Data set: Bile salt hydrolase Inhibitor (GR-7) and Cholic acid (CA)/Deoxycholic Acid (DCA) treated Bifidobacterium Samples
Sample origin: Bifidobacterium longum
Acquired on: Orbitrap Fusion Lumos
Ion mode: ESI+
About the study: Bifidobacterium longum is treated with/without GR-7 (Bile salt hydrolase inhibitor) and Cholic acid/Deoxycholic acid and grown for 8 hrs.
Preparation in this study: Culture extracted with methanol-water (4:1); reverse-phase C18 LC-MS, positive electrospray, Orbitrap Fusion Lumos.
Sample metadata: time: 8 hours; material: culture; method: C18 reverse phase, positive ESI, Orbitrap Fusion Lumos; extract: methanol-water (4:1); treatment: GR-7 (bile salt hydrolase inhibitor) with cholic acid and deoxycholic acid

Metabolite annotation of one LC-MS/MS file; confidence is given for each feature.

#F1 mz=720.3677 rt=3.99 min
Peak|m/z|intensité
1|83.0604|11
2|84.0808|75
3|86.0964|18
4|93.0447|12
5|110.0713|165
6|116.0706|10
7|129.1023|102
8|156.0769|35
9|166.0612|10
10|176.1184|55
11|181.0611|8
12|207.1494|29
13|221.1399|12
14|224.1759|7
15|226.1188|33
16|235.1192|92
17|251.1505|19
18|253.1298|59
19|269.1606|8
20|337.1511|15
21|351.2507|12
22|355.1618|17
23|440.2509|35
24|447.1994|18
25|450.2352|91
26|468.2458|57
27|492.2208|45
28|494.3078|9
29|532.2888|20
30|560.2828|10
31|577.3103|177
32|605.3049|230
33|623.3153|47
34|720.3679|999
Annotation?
Ion C32H50N9O10+, likely [M+H]+ of C32H49N9O10; structure open. Class: Polypeptides.
Annotated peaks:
83.0604 C4H7N2+
84.0808 C5H10N+
86.0964 C5H12N+
93.0447 C5H5N2+
110.0713 C5H8N3+
116.0706 C5H10NO2+
129.1023 C6H13N2O+
156.0769 C6H10N3O2+
166.0612 C7H8N3O2+
176.1184 C10H14N3+
207.1494 C12H19N2O+
221.1399 C11H17N4O+
226.1188 C10H16N3O3+
235.1192 C11H15N4O2+
251.1505 C12H19N4O2+
253.1298 C11H17N4O3+
351.2507 C17H31N6O2+
560.2828 C26H38N7O7+
623.3153 C27H43N8O9+ loss of C5H7NO
720.3679 C32H50N9O10+ (precursor)

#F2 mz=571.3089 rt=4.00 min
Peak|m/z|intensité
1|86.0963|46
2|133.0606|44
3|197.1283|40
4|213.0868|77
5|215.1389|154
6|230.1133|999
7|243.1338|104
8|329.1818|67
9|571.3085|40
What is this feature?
Ion C25H43N6O9+, likely [M+H]+ of C25H42N6O9; structure open. Class: Polypeptides.
Candidates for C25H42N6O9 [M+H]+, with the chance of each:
CCC(C)C(NC(=O)C(N)CCC(=O)O)C(=O)NC(C(=O)N1CCCC1C(=O)NC(CC(N)=O)C(=O)O)C(C)C 0.49
something else 0.51
Annotated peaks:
86.0963 C5H12N+
133.0606 C4H9N2O3+
213.0868 C9H13N2O4+
215.1389 C10H19N2O3+
230.1133 C9H16N3O4+
243.1338 C11H19N2O4+
329.1818 C14H25N4O5+
571.3085 C25H43N6O9+ (precursor)

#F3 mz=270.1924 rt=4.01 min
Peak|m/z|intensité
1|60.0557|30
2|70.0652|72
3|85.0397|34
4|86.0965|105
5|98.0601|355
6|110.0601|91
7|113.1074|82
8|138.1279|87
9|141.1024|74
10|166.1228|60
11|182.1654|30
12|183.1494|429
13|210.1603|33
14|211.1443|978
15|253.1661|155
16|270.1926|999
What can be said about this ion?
Ion C12H24N5O2+, likely [M+H]+ of C12H23N5O2; structure open. Class: Carboxylic acids and derivatives.
Candidates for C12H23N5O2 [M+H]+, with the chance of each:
cyclo(L-Leu-Arg), CC(C)CC1NC(=O)C(CCCNC(=N)N)NC1=O 0.44
CCC(C)C1NC(=O)C(CCCNC(=N)N)NC1=O (in silico) 0.07
something else 0.49
Annotated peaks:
70.0652 C4H8N+
86.0965 C5H12N+
98.0601 C5H8NO+
110.0601 C6H8NO+
113.1074 C6H13N2+
138.1279 C9H16N+
141.1024 C7H13N2O+
166.1228 C10H16NO+
183.1494 C10H19N2O+ loss of C2H5N3O
211.1443 C11H19N2O2+ loss of CH5N3
253.1661 C12H21N4O2+ loss of NH3
270.1926 C12H24N5O2+ (precursor)

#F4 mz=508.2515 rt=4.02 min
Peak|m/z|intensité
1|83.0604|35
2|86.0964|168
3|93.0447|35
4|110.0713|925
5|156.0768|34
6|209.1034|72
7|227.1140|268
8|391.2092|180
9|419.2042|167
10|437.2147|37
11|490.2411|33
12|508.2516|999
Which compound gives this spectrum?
Ion C22H34N7O7+, likely [M+H]+ of C22H33N7O7; structure open.
Candidates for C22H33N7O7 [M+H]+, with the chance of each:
CCC(C)C(NC(=O)CNC(=O)C1CCC(=O)N1)C(=O)NC(Cc1cnc[nH]1)C(=O)NC(C)C(=O)O (in silico) 0.18
something else 0.82
Annotated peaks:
86.0964 C5H12N+
110.0713 C5H8N3+
209.1034 C9H13N4O2+
227.1140 C9H15N4O3+
391.2092 C18H27N6O4+
419.2042 C19H27N6O5+ loss of C3H7NO2
508.2516 C22H34N7O7+ (precursor)

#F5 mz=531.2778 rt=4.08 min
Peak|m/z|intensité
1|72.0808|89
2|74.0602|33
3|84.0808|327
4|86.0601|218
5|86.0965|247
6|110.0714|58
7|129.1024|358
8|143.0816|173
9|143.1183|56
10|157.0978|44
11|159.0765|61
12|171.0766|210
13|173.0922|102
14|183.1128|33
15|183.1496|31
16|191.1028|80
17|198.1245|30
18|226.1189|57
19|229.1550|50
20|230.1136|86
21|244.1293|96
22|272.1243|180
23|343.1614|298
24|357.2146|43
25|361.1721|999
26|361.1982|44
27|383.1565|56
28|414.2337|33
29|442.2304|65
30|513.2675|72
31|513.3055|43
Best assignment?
Ion C22H39N6O9+, likely [M+H]+ of C22H38N6O9; structure open. Class: Carboxylic acids and derivatives.
Annotated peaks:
72.0808 C4H10N+
84.0808 C5H10N+
86.0601 C4H8NO+
86.0965 C5H12N+
110.0714 C5H8N3+
129.1024 C6H13N2O+
143.0816 C6H11N2O2+
143.1183 C7H15N2O+
157.0978 C7H13N2O2+
159.0765 C6H11N2O3+
171.0766 C7H11N2O3+
173.0922 C7H13N2O3+
191.1028 C7H15N2O4+
226.1189 C10H16N3O3+
229.1550 C11H21N2O3+
230.1136 C9H16N3O4+
244.1293 C10H18N3O4+
272.1243 C11H18N3O5+
343.1614 C14H23N4O6+
361.1721 C14H25N4O7+
383.1565 C16H23N4O7+
513.2675 C22H37N6O8+ loss of H2O

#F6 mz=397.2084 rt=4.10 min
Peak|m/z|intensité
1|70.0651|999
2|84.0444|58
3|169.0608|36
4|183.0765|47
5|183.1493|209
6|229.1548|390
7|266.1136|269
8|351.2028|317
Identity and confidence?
Ion formula C18H29N4O6+; adduct and structure open. Class: Polypeptides.
Annotated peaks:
70.0651 C4H8N+
84.0444 C4H6NO+
183.0765 C8H11N2O3+
183.1493 C10H19N2O+
229.1548 C11H21N2O3+
266.1136 C12H16N3O4+
351.2028 C17H27N4O4+ loss of CH2O2

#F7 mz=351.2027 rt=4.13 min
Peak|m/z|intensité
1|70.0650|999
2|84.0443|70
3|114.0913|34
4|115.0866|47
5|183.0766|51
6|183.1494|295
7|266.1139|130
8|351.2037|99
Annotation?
Ion formula C17H27N4O4+; adduct and structure open. Class: Carboxylic acids and derivatives.
Annotated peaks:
70.0650 C4H8N+
84.0443 C4H6NO+
115.0866 C5H11N2O+
183.0766 C8H11N2O3+
183.1494 C10H19N2O+
266.1139 C12H16N3O4+ loss of C5H11N
351.2037 C17H27N4O4+ (precursor)

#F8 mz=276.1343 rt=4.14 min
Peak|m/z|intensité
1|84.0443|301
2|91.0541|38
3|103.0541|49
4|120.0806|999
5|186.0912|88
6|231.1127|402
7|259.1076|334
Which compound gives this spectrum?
Ion formula C14H18N3O3+; adduct and structure open.
Candidates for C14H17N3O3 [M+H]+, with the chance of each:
Cyclo(S-Phe-S-Gln), NC(=O)CCC1NC(=O)C(Cc2ccccc2)NC1=O 0.30
something else 0.70
Annotated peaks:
84.0443 C4H6NO+
103.0541 C8H7+
120.0806 C8H10N+
186.0912 C12H12NO+ loss of C2H6N2O2
231.1127 C13H15N2O2+ loss of CH3NO
259.1076 C14H15N2O3+ loss of NH3

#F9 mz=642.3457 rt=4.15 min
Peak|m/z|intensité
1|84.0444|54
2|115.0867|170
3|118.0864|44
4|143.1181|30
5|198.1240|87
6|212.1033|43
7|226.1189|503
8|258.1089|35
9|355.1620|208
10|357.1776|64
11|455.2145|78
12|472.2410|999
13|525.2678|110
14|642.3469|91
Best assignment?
Ion C28H48N7O10+, likely [M+H]+ of C28H47N7O10; structure open. Class: Polypeptides.
Candidates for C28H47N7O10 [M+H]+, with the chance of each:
CCC(C)C(NC(=O)CN)C(=O)N1CCCC1C(=O)NC(CCC(N)=O)C(=O)NC(CCC(=O)O)C(=O)NC(C(=O)O)C(C)C (in silico) 0.10
something else 0.90
Annotated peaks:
84.0444 C4H6NO+
115.0867 C5H11N2O+
118.0864 C5H12NO2+
198.1240 C9H16N3O2+
212.1033 C9H14N3O3+
226.1189 C10H16N3O3+
355.1620 C17H25NO7+•
642.3469 C28H48N7O10+ (precursor)

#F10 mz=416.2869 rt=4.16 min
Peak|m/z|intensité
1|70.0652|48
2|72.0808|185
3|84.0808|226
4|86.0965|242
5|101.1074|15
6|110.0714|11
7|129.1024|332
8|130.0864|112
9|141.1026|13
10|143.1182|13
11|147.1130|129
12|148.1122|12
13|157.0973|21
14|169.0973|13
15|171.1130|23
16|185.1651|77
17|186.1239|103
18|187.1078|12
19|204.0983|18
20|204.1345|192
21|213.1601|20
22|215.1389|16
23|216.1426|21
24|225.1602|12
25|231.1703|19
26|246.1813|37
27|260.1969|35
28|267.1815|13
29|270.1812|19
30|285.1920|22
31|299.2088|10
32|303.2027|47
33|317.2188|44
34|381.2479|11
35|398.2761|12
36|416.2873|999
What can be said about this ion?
Ion C19H38N5O5+, likely [M+H]+ of C19H37N5O5; structure open.
Annotated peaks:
70.0652 C4H8N+
72.0808 C4H10N+
84.0808 C5H10N+
86.0965 C5H12N+
101.1074 C5H13N2+
129.1024 C6H13N2O+
130.0864 C6H12NO2+
143.1182 C7H15N2O+
147.1130 C6H15N2O2+
157.0973 C7H13N2O2+
171.1130 C8H15N2O2+
185.1651 C10H21N2O+
186.1239 C8H16N3O2+
204.0983 C7H14N3O4+
204.1345 C8H18N3O3+
213.1601 C11H21N2O2+
215.1389 C10H19N2O3+
231.1703 C11H23N2O3+
246.1813 C11H24N3O3+
260.1969 C12H26N3O3+
270.1812 C13H24N3O3+
285.1920 C13H25N4O3+
303.2027 C13H27N4O4+
317.2188 C14H29N4O4+ loss of C5H9NO
416.2873 C19H38N5O5+ (precursor)

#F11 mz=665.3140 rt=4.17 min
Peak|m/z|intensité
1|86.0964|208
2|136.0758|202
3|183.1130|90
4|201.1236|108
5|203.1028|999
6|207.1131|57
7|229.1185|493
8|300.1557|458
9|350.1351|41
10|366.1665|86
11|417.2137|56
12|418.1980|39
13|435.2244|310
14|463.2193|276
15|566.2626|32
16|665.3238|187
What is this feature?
Ion C30H45N6O11+, likely [M+H]+ of C30H44N6O11; structure open. Class: Polypeptides.
Candidates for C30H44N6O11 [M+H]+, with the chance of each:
CC(C)CC(N)C(=O)NC(CC(=O)O)C(=O)NC(C)C(=O)NC(Cc1ccc(O)cc1)C(=O)N1CCCC1C(=O)NC(CO)C(=O)O (in silico) 0.17
something else 0.83
Annotated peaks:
86.0964 C5H12N+
136.0758 C8H10NO+
183.1130 C9H15N2O2+
201.1236 C9H17N2O3+
207.1131 C11H15N2O2+
300.1557 C13H22N3O5+
350.1351 C16H20N3O6+
366.1665 C17H24N3O6+
417.2137 C21H29N4O5+
435.2244 C21H31N4O6+
463.2193 C22H31N4O7+

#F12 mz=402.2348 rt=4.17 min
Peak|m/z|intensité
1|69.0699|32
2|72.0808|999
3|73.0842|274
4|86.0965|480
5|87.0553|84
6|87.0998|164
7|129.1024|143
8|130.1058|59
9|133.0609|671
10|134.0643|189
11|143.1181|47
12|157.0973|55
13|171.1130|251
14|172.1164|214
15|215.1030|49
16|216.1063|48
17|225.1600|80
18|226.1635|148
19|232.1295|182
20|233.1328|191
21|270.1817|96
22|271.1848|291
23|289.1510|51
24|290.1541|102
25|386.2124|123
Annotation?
Ion C17H32N5O6+, likely [M+H]+ of C17H31N5O6; structure open.
Annotated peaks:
72.0808 C4H10N+
86.0965 C5H12N+
87.0553 C3H7N2O+
129.1024 C6H13N2O+
133.0609 C4H9N2O3+
143.1181 C7H15N2O+
157.0973 C7H13N2O2+
171.1130 C8H15N2O2+
215.1030 C9H15N2O4+
225.1600 C12H21N2O2+
232.1295 C9H18N3O4+
270.1817 C13H24N3O3+
289.1510 C11H21N4O5+

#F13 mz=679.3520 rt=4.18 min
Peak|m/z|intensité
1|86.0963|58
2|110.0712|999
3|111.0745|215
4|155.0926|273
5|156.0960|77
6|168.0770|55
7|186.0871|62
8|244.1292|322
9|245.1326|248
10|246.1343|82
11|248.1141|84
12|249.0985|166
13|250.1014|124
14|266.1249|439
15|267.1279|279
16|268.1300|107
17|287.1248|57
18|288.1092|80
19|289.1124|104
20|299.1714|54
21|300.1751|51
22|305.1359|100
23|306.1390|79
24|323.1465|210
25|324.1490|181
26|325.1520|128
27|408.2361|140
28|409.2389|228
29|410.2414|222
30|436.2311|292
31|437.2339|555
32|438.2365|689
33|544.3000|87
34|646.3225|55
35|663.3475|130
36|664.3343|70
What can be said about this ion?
Ion C29H47N10O9+, likely [M+H]+ of C29H46N10O9; structure open.
Candidates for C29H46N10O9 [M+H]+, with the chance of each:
CC(C)CC(NC(=O)CNC(=O)C(CCC(N)=O)NC(=O)C(N)Cc1cnc[nH]1)C(=O)N1CCCC1C(=O)NC(CCC(N)=O)C(=O)O 0.30
CCC(C)C(NC(=O)CNC(=O)C(CCC(N)=O)NC(=O)C(N)Cc1cnc[nH]1)C(=O)N1CCCC1C(=O)NC(CCC(N)=O)C(=O)O (in silico) 0.04
something else 0.66
Annotated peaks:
86.0963 C5H12N+
110.0712 C5H8N3+
155.0926 C6H11N4O+
168.0770 C7H10N3O2+
186.0871 C7H12N3O3+
244.1292 C10H18N3O4+
245.1326 C19H17+
248.1141 C11H14N5O2+
249.0985 C11H13N4O3+
266.1249 C11H16N5O3+
287.1248 C13H15N6O2+
288.1092 C13H14N5O3+
289.1124 C8H15N7O5+•
299.1714 C13H23N4O4+
305.1359 C13H17N6O3+
324.1490 C22H18N3+
325.1520 C15H17N8O+
410.2414 C20H28N9O+
438.2365 C21H28N9O2+

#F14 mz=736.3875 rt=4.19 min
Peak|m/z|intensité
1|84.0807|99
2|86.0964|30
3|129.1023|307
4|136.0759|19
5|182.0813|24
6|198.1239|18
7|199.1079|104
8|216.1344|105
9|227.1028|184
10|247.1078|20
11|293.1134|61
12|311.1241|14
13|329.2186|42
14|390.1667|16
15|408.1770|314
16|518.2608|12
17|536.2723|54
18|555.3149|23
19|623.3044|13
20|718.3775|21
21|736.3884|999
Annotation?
Ion C34H54N7O11+, likely [M+H]+ of C34H53N7O11; structure open. Class: Carboxylic acids and derivatives.
Annotated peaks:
84.0807 C5H10N+
86.0964 C5H12N+
129.1023 C6H13N2O+
136.0759 C8H10NO+
182.0813 C9H12NO3+
198.1239 C9H16N3O2+
199.1079 C9H15N2O3+
216.1344 C9H18N3O3+
247.1078 C13H15N2O3+
329.2186 C15H29N4O4+
408.1770 C19H26N3O7+
718.3775 C34H52N7O10+ loss of H2O
736.3884 C34H54N7O11+ (precursor)

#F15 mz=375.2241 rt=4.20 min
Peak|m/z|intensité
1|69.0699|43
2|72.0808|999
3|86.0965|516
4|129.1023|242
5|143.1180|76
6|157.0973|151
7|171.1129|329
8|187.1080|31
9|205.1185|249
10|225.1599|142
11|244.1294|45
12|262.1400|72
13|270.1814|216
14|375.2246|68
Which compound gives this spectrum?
Ion formula C16H31N4O6+; adduct and structure open.
Annotated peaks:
69.0699 C5H9+
72.0808 C4H10N+
86.0965 C5H12N+
129.1023 C6H13N2O+
143.1180 C7H15N2O+
157.0973 C7H13N2O2+
171.1129 C8H15N2O2+
205.1185 C8H17N2O4+
225.1599 C12H21N2O2+
244.1294 C10H18N3O4+
262.1400 C10H20N3O5+
270.1814 C13H24N3O3+
375.2246 C16H31N4O6+ (precursor)

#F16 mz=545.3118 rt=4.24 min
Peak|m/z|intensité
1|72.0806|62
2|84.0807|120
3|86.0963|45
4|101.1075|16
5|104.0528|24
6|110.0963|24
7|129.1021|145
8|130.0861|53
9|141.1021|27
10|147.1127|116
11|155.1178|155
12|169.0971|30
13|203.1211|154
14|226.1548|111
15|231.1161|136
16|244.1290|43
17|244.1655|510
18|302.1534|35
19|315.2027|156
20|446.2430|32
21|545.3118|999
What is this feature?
Ion C24H45N6O6S+, likely [M+H]+ of C24H44N6O6S; structure open. Class: Polypeptides.
Candidates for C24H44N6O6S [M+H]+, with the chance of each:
CSCCC(NC(=O)C(N)C(C)C)C(=O)NC(C)C(=O)N1CCCC1C(=O)NC(CCCCN)C(=O)O 0.49
something else 0.51
Annotated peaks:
72.0806 C4H10N+
84.0807 C5H10N+
86.0963 C5H12N+
104.0528 C4H10NS+
110.0963 C7H12N+
129.1021 C6H13N2O+
130.0861 C6H12NO2+
141.1021 C7H13N2O+
147.1127 C6H15N2O2+
155.1178 C8H15N2O+
169.0971 C8H13N2O2+
203.1211 C9H19N2OS+
226.1548 C11H20N3O2+
244.1290 C10H18N3O4+
244.1655 C11H22N3O3+
302.1534 C13H24N3O3S+
315.2027 C14H27N4O4+
446.2430 C19H36N5O5S+ loss of C5H9NO
545.3118 C24H45N6O6S+ (precursor)

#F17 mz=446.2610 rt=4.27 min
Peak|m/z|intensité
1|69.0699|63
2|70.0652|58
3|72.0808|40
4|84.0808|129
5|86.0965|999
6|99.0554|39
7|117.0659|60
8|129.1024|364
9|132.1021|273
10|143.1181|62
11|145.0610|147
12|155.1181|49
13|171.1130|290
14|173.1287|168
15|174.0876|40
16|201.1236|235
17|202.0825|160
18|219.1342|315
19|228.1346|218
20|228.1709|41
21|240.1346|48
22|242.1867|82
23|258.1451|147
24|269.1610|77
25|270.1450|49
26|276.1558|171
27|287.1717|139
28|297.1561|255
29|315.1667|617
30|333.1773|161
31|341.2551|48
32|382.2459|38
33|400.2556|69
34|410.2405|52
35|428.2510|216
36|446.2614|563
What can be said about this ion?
Ion C19H36N5O7+, likely [M+H]+ of C19H35N5O7; structure open. Class: Polypeptides.
Annotated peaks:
69.0699 C5H9+
70.0652 C4H8N+
84.0808 C5H10N+
86.0965 C5H12N+
117.0659 C4H9N2O2+
129.1024 C6H13N2O+
132.1021 C6H14NO2+
143.1181 C7H15N2O+
145.0610 C5H9N2O3+
155.1181 C8H15N2O+
171.1130 C8H15N2O2+
173.1287 C8H17N2O2+
174.0876 C6H12N3O3+
201.1236 C9H17N2O3+
202.0825 C7H12N3O4+
219.1342 C9H19N2O4+
228.1346 C10H18N3O3+
228.1709 C11H22N3O2+
240.1346 C11H18N3O3+
242.1867 C12H24N3O2+
258.1451 C11H20N3O4+
269.1610 C12H21N4O3+
270.1450 C12H20N3O4+
276.1558 C11H22N3O5+
287.1717 C12H23N4O4+
297.1561 C13H21N4O4+
315.1667 C13H23N4O5+
333.1773 C13H25N4O6+
341.2551 C17H33N4O3+
400.2556 C18H34N5O5+ loss of CH2O2
410.2405 C19H32N5O5+ loss of 2 H2O
428.2510 C19H34N5O6+ loss of H2O
446.2614 C19H36N5O7+ (precursor)

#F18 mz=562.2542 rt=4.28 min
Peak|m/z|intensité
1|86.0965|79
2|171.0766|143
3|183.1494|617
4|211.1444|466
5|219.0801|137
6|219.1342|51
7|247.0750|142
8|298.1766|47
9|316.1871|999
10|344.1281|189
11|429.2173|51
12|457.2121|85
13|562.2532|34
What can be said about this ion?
Ion C23H40N5O9S+, likely [M+H]+ of C23H39N5O9S; structure open. Class: Polypeptides.
Candidates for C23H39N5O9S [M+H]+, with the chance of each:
CCC(C)C(NC(=O)C1CCCN1C(=O)C(CCSC)NC(=O)C(N)CC(=O)O)C(=O)NC(CO)C(=O)O (in silico) 0.11
CSCCC(NC(=O)C(N)CC(=O)O)C(=O)N1CCCC1C(=O)NC(CC(C)C)C(=O)NC(CO)C(=O)O (in silico) 0.06
something else 0.83
Annotated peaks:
86.0965 C5H12N+
171.0766 C7H11N2O3+
183.1494 C10H19N2O+
211.1444 C11H19N2O2+
219.1342 C9H19N2O4+
298.1766 C14H24N3O4+
316.1871 C14H26N3O5+
344.1281 C14H22N3O5S+
429.2173 C19H33N4O5S+
457.2121 C20H33N4O6S+
562.2532 C23H40N5O9S+ (precursor)
